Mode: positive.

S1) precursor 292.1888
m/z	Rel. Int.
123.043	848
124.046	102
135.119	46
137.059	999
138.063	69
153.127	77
Composition C17H26NO3+; not identified further. Eluted at 5.8 min.

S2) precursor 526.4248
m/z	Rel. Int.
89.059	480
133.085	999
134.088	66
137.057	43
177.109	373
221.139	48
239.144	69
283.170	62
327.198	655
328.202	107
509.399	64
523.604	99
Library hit: CC(CCC(=O)NC12CC3CC(CC(C3)C1)C2)C1CCC2C3C(O)CC4CC(O)CCC4(C)C3CCC12C; C34H55NO3; [M+H]+. Eluted at 8.1 min.

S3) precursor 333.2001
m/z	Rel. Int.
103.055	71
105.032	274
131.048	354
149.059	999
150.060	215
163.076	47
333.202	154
No annotation. Eluted at 6.6 min.

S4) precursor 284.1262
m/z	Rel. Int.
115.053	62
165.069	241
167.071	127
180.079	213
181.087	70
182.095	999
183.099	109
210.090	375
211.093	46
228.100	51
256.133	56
Ion C17H18NO3+, likely [M+H]+ of C17H17NO3; structure open. Eluted at 5.3 min.

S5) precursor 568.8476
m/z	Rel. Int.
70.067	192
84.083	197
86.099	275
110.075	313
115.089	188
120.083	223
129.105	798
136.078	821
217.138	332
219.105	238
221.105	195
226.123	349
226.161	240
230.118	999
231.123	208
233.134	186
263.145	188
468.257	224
Not annotated. Eluted at 3.9 min.

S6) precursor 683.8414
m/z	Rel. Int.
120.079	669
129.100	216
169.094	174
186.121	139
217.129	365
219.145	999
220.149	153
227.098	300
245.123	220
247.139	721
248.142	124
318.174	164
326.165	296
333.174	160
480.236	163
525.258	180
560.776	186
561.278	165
No confident match or formula. Eluted at 4.5 min.

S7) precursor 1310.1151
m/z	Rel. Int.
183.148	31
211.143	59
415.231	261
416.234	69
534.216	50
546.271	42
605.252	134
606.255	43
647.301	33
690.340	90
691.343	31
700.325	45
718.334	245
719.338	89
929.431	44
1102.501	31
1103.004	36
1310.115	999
Unknown. Eluted at 4.6 min.

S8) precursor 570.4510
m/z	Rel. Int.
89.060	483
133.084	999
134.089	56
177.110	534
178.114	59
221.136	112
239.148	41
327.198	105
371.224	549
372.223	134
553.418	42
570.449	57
Not annotated. Eluted at 8.1 min.

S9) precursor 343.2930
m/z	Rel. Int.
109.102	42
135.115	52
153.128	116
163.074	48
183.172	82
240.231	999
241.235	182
Main product ions: 240.231 C15H30NO+, 163.074 C10H11O2+, 153.128 C10H17O+, 109.102 C8H13+. Composition C19H39N2O3+; not identified further. Class: Carboxylic acids and derivatives. Eluted at 5.7 min.

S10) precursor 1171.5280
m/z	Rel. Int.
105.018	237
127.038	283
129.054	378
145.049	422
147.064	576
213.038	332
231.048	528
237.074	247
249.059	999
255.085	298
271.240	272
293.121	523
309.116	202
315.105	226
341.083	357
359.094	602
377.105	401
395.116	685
Main product ions: 359.094 C22H15O5+, 249.059 C9H13O8+, 147.064 C6H11O4+. Composition C53H87O28+; not identified further. Class: Prenol lipids. Eluted at 5.2 min.

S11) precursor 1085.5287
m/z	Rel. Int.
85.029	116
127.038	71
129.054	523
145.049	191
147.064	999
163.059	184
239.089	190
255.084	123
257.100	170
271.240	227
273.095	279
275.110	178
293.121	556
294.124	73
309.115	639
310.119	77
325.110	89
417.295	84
Main product ions: 309.115 C19H17O4+, 293.121 C19H17O3+, 147.064 C6H11O4+, 129.054 C6H9O3+. [M+H]+ of Capsianoside ii (C50H84O25); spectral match. C=CC(C)(CCC=C(C)CCC=C(C)CCC=C(C)COC1OC(C)C(O)C(OC2OC(COC3OC(C)C(O)C(O)C3O)C(O)C(O)C2O)C1O)OC1OC(CO)C(O)C(O)C1OC1OC(CO)C(O)C(O)C1O Regioisomers cannot be ruled out by MS2. Class: Lipids and lipid-like molecules / Prenol lipids. Eluted at 5.1 min.

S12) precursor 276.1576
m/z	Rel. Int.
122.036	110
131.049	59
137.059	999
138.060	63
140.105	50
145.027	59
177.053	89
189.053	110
Fragments: 189.053 C11H9O3+, 145.027 C9H5O2+, 137.059 C8H9O2+, 131.049 C9H7O+. Composition C16H22NO3+; not identified further. Class: Phenols. Eluted at 5.4 min.

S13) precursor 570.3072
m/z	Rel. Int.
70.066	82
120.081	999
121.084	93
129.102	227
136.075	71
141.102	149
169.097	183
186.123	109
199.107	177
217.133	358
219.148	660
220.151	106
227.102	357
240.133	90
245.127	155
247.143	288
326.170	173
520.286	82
Unknown. Eluted at 4.3 min.

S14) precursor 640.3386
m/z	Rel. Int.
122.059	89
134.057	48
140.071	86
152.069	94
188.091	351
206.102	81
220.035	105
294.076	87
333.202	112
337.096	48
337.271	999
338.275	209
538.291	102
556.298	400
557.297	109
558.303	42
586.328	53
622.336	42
Ion C29H55NO12P+, likely [M+H]+ of C29H54NO12P; structure open. Class: Glycerophospholipids. Eluted at 6.7 min.
Candidates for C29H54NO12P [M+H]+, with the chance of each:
CCCCCC=CCC=CCCCCCCCC(=O)OCC(O)COP(=O)(O)OCCNCC1(O)OCC(O)C(O)C1O (44%)
CCCCCC=CCC=CCCCCCCCC(=O)OC(CO)COP(=O)(O)OCCNCC1(O)OCC(O)C(O)C1O (27%)
Hexosyl LPE 18:2, CCCCCC=CCC=CCCCCCCCC(=O)OC(CO)COP(=O)(O)OCCNC1OC(CO)C(O)C(O)C1O (6%)
other (23%)

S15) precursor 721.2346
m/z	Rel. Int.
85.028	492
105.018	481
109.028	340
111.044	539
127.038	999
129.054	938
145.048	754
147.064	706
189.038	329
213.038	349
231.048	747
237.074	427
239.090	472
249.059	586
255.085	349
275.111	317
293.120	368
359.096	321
Ion C27H45O22+, likely [M+H]+ of C27H44O22; structure open. Class: Organooxygen compounds. Eluted at 5.2 min.

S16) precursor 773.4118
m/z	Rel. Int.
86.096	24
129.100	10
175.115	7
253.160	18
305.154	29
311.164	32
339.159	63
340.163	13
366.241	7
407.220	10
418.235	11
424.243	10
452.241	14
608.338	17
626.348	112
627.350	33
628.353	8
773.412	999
No annotation. Eluted at 4.4 min.

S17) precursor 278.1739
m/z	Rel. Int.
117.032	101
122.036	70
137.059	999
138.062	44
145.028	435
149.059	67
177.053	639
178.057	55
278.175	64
Assigned ions: 177.053 C10H9O3+, 149.059 C9H9O2+, 145.028 C9H5O2+, 137.059 C8H9O2+. Composition C16H24NO3+; not identified further. Eluted at 5.6 min.

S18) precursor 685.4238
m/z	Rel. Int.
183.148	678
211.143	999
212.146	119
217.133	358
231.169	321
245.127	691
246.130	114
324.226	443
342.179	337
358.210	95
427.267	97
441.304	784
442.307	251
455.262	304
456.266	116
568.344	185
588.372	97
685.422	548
Ion C36H57N6O7+, likely [M+H]+ of C36H56N6O7; structure open. Class: Polypeptides. Eluted at 4.7 min.
Candidates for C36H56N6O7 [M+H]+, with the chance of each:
CCC(C)C(NC(=O)C(NC(=O)C1CCCN1C(=O)C(Cc1ccccc1)NC(=O)C1CCCN1)C(C)CC)C(=O)NC(C(=O)O)C(C)C (13%)
CCC(C)C(NC(=O)C1CCCN1C(=O)C(Cc1ccccc1)NC(=O)C1CCCN1)C(=O)NC(CC(C)C)C(=O)NC(C(=O)O)C(C)C (in silico) (3%)
other (84%)

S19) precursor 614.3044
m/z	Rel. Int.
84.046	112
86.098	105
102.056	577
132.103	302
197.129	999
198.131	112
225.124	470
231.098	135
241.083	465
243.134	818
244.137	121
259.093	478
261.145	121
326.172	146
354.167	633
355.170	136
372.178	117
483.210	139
Main product ions: 354.167 C16H24N3O6+, 243.134 C11H19N2O4+, 197.129 C10H17N2O2+, 102.056 C4H8NO2+. Ion C27H44N5O11+, likely [M+H]+ of C27H43N5O11; structure open. Eluted at 4.2 min.
Candidates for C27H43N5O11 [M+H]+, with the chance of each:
CC(C)CC(NC(=O)C(CCC(=O)O)NC(=O)C(CCC(=O)O)NC(=O)C(CC(C)C)NC(=O)C1CCC(=O)N1)C(=O)O (in silico) (11%)
CCC(C)C(NC(=O)C(CCC(=O)O)NC(=O)C(CCC(=O)O)NC(=O)C(NC(=O)C1CCC(=O)N1)C(C)CC)C(=O)O (in silico) (5%)
other (84%)

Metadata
Source given for the study: food metagenome
Acquired on: maXis
Study design: A test dataset of diverse food samples (plant, meat, dairy, fish, processed foods) analysed by untargeted LC-MS/MS for a food ontology and metabolomics workshop. Each run is a different food item; no experimental intervention is designed.
Preparation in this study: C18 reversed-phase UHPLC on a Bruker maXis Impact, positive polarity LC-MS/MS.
Sample metadata: material: home made stuffed peppers (cumin, salt, pepper, creamcheese, chedar cheese, mozerella cheese, bacon, jalipino peppers); method: maXis Impact C18 RP-UHPLC positive mode; setting: food
Title: GFOP CMI workshop test data
Tags: CMI workshop
Repository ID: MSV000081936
